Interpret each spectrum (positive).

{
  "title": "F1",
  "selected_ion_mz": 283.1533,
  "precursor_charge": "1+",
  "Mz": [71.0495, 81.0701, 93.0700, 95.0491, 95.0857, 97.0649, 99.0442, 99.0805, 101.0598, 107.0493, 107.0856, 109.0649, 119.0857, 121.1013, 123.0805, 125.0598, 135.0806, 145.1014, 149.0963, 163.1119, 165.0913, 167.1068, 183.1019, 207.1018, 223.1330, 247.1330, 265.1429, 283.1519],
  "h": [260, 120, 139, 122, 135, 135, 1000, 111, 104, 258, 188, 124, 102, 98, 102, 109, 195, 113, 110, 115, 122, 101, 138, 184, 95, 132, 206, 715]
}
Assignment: No confident match or formula. RT 2.2 min.

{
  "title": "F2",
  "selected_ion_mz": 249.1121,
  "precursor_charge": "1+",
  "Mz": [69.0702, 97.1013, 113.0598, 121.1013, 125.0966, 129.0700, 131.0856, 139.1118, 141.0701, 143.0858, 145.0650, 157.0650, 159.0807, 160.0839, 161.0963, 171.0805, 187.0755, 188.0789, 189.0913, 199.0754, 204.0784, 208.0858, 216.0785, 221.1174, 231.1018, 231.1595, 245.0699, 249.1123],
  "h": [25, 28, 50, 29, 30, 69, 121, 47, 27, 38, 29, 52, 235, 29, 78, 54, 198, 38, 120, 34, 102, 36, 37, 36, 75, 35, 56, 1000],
  "ann": ["C5H9+", "C7H13+", "C6H9O2+", "C9H13+", "C8H13O+", "C10H9+", "C10H11+", "", "C11H9+", "C11H11+", "C10H9O+", "C11H9O+ (C3H8O3 lost)", "C11H11O+ (C3H6O3 lost)", "", "C11H13O+ (C3H4O3 lost)", "C12H11O+ (C2H6O3 lost)", "C12H11O2+ (C2H6O2 lost)", "", "C12H13O2+ (C2H4O2 lost)", "C13H11O2+ (CH6O2 lost)", "C12H12O3+•", "", "C13H12O3+•", "C13H17O3+ (CO lost)", "C14H15O3+ (H2O lost)", "", "", "precursor"]
}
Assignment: Ion formula C14H17O4+; adduct and structure open. RT 2.2 min.

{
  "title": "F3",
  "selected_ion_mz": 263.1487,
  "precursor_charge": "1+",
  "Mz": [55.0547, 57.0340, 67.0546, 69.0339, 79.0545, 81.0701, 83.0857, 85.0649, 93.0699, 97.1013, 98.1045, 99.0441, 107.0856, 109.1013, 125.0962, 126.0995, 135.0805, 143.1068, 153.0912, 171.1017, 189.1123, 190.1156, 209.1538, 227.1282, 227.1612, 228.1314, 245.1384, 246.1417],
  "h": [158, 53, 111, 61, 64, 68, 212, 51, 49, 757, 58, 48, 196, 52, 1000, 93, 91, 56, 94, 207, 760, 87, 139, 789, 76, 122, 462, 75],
  "ann": ["C4H7+", "C3H5O+", "C5H7+", "C4H5O+", "C6H7+", "C6H9+", "C6H11+", "", "C7H9+", "C7H13+", "", "", "C8H11+", "C8H13+", "C8H13O+", "", "C9H11O+", "C8H15O2+", "C9H13O2+", "C9H15O3+ (C3H8O3 lost)", "C9H17O4+ (C3H6O2 lost)", "", "", "C12H19O4+ (2 H2O lost)", "", "", "C12H21O5+ (H2O lost)", ""]
}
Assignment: C12H22O6, [M+H]+: MG 9:1;O2 or an isomer (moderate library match). Only the carbons, unsaturation and extra oxygens of the chain are known. RT 2.2 min.

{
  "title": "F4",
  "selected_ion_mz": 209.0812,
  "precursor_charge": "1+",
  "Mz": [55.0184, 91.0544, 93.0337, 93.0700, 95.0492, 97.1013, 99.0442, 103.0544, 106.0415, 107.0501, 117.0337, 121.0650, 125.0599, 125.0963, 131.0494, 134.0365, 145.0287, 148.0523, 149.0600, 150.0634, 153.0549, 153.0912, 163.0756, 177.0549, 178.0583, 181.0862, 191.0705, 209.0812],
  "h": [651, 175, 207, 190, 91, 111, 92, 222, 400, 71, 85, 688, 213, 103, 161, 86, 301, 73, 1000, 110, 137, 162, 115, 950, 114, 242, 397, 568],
  "ann": ["C3H3O+", "C7H7+", "", "C7H9+", "", "", "", "C8H7+", "", "C7H7O+", "C8H5O+ (C3H8O3 lost)", "C8H9O+ (C3H4O3 lost)", "", "", "C9H7O+ (C2H6O3 lost)", "", "C9H5O2+ (C2H8O2 lost)", "", "C9H9O2+ (C2H4O2 lost)", "", "C8H9O3+ (C3H4O lost)", "", "", "C10H9O3+ (CH4O lost)", "", "", "C11H11O3+ (H2O lost)", "precursor"]
}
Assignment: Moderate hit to Sinapaldehyde, COc1cc(C=CC=O)cc(OC)c1O; C11H12O4 as [M+H]+. The formula is firmer than the structure. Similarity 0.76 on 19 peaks. RT 2.3 min.

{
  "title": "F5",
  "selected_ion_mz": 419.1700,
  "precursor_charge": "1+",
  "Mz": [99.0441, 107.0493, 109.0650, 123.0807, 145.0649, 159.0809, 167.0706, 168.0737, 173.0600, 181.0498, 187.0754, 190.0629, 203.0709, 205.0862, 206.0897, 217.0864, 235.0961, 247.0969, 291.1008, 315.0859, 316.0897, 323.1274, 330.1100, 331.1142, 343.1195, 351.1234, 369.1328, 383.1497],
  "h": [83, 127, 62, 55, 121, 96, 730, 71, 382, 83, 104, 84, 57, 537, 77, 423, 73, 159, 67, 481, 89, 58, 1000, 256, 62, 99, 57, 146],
  "ann": ["", "C7H7O+", "", "", "C10H9O+", "", "C9H11O3+", "", "C11H9O2+", "C9H9O4+", "C12H11O2+", "", "C12H11O3+", "C12H13O3+", "", "C13H13O3+", "C13H15O4+", "C14H15O4+", "C19H15O3+", "C17H15O6+", "", "", "C18H18O6+•", "", "C19H19O6+ (C3H8O2 lost)", "C21H19O5+ (CH8O3 lost)", "", ""]
}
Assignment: [M+H]+ of C22H26O8. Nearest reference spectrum syringaresinol, COc1cc(C2OCC3C(c4cc(OC)c(O)c(OC)c4)OCC23)cc(OC)c1O; the fit is partial, so an isomer is as likely. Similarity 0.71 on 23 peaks. RT 2.2 min.

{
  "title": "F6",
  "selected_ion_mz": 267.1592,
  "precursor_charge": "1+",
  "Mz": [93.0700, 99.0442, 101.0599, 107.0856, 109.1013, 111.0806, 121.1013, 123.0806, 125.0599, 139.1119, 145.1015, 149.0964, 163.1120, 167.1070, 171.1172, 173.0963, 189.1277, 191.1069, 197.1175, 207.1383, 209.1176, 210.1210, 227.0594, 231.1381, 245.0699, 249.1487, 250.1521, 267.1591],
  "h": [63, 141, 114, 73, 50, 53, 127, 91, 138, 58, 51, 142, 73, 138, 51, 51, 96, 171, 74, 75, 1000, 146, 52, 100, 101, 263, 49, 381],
  "ann": ["C7H9+", "C5H7O2+", "C5H9O2+", "C8H11+", "C8H13+", "C7H11O+", "C9H13+", "", "C7H9O2+", "C9H15O+", "C11H13+", "C10H13O+", "C11H15O+", "C10H15O2+", "C13H15+ (C2H8O4 lost)", "C12H13O+ (C3H10O3 lost)", "C13H17O+ (C2H6O3 lost)", "C12H15O2+ (C3H8O2 lost)", "C11H17O3+ (C4H6O lost)", "C13H19O2+ (C2H4O2 lost)", "C12H17O3+ (C3H6O lost)", "", "", "C15H19O2+ (2 H2O lost)", "", "C15H21O3+ (H2O lost)", "", "precursor"]
}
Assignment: Ion formula C15H23O4+; adduct and structure open. RT 2.3 min.

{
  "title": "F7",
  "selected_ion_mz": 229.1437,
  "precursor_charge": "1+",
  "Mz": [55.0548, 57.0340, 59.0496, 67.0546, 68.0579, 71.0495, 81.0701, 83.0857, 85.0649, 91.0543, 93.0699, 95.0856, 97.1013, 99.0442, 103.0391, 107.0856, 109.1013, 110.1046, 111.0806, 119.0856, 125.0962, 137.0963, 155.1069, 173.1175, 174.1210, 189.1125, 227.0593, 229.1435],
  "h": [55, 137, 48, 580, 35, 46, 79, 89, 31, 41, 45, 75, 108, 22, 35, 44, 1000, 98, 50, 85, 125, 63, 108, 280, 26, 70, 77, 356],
  "ann": ["C4H7+", "C3H5O+", "C3H7O+", "C5H7+", "", "C4H7O+", "C6H9+", "C6H11+", "", "C7H7+", "C7H9+", "C7H11+", "C7H13+", "", "", "C8H11+", "C8H13+", "", "C7H11O+", "C9H11+", "C8H13O+", "C9H13O+ (C3H8O3 lost)", "C9H15O2+ (C3H6O2 lost)", "C9H17O3+ (C3H4O lost)", "", "C9H17O4+ (C3H4 lost)", "", "precursor"]
}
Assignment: C12H21O4+; most likely C12H20O4 as [M+H]+. No structure assigned. RT 2.2 min.

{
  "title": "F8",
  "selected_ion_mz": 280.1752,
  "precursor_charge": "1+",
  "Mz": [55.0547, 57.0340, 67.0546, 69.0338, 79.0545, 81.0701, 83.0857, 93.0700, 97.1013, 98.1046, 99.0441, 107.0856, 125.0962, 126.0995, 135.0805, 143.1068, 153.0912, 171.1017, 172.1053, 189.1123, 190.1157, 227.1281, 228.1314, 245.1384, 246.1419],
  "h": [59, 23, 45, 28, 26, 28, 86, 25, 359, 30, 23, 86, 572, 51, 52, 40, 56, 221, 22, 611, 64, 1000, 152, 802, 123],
  "ann": ["C4H7+", "", "C5H7+", "", "", "", "C6H11+", "", "C7H13+", "", "", "C8H11+", "C8H13O+", "", "C9H11O+", "C8H15O2+", "C9H13O2+", "C9H15O3+", "", "C9H17O4+ (C3H9NO2 lost)", "", "C12H19O4+ (2 H2O + NH3 lost)", "", "C12H21O5+ (H2O + NH3 lost)", ""]
}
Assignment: C12H26NO6+; most likely C12H22O6 as [M+NH4]+. No structure assigned. RT 2.2 min.

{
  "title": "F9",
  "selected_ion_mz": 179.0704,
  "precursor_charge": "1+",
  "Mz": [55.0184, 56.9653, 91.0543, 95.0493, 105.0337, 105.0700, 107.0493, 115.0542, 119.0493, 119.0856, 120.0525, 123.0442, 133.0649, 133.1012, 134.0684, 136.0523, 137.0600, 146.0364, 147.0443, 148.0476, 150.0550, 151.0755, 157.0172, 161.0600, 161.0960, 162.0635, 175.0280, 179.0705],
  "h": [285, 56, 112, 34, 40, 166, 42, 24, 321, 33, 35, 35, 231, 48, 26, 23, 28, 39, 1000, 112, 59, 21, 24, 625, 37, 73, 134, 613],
  "ann": ["C3H3O+", "", "C7H7+ benzyl/tropylium", "C6H7O+ (C4H4O2 lost)", "", "C8H9+ (C2H2O3 lost)", "", "C9H7+ (CH2O2 + H2O lost)", "C8H7O+ (C2H4O2 lost)", "", "", "C7H7O2+ (C3H4O lost)", "C9H9O+ (CH2O2 lost)", "", "", "", "C8H9O2+ (C2H2O lost)", "", "C9H7O2+ coumaroyl acylium", "", "", "C9H11O2+ (CO lost)", "", "C10H9O2+ (H2O lost)", "", "", "", "precursor"]
}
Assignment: Putatively Coniferyl aldehyde (C10H10O3, [M+H]+): COc1cc(C=CC=O)ccc1O Stereochemistry is not determined. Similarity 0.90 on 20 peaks. RT 2.2 min.

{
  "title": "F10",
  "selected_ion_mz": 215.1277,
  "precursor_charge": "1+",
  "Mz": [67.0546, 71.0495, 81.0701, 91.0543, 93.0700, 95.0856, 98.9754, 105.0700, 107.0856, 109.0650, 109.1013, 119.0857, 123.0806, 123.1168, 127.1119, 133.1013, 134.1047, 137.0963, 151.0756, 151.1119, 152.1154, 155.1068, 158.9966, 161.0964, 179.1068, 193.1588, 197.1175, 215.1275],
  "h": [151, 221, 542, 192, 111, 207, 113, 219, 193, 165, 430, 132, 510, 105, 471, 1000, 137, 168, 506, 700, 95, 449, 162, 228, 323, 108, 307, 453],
  "ann": ["C5H7+", "C4H7O+", "C6H9+", "C7H7+", "C7H9+", "C7H11+", "", "C8H9+", "C8H11+", "C7H9O+", "C8H13+", "C9H11+ (C2H8O4 lost)", "", "C9H15+ (C2H4O4 lost)", "C8H15O+ (C3H4O3 lost)", "C10H13+ (CH6O4 lost)", "", "C9H13O+ (C2H6O3 lost)", "C9H11O2+ (C2H8O2 lost)", "C10H15O+ (CH2O2 + H2O lost)", "", "C9H15O2+ (C2H4O2 lost)", "", "C11H13O+ (3 H2O lost)", "C11H15O2+ (2 H2O lost)", "", "C11H17O3+ (H2O lost)", "precursor"]
}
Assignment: C11H19O4+; most likely C11H18O4 as [M+H]+. No structure assigned. RT 2.2 min.

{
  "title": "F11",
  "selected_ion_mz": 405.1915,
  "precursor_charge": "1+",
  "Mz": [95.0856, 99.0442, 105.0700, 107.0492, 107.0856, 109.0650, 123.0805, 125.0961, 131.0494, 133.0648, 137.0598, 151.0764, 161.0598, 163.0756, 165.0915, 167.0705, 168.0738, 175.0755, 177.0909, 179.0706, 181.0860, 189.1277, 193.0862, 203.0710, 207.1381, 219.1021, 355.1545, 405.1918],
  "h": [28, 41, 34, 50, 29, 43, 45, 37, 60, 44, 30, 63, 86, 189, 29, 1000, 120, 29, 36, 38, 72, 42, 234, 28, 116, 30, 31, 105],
  "ann": ["", "C5H7O2+", "", "C7H7O+", "", "C7H9O+", "", "", "C9H7O+", "C9H9O+", "", "C9H11O2+", "C10H9O2+", "C10H11O2+", "", "C9H11O3+", "", "", "", "", "C10H13O3+", "C13H17O+", "C11H13O3+", "", "C13H19O2+", "", "", "precursor"]
}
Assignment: Ion formula C22H29O7+; adduct and structure open. RT 2.2 min.

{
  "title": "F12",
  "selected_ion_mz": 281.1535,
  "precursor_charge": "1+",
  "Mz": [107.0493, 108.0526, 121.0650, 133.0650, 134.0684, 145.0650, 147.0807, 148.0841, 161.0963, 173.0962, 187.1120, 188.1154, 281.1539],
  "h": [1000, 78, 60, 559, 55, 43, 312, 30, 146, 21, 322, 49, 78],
  "ann": ["C7H7O+", "", "C8H9O+", "C9H9O+", "", "C10H9O+", "C10H11O+", "", "C11H13O+", "", "C13H15O+ (C6H6O lost)", "", "precursor"]
}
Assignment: Ion formula C19H21O2+; adduct and structure open. RT 2.2 min.

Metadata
Sample origin: Homo sapiens
Acquired on: Q Exactive
Run details: extract: ethanol-water (9:1); time: day 1; method: C18 reverse phase, positive ESI, Q Exactive; material: arm skin swab
Keywords: SEED, untargeted metabolomics, fecal
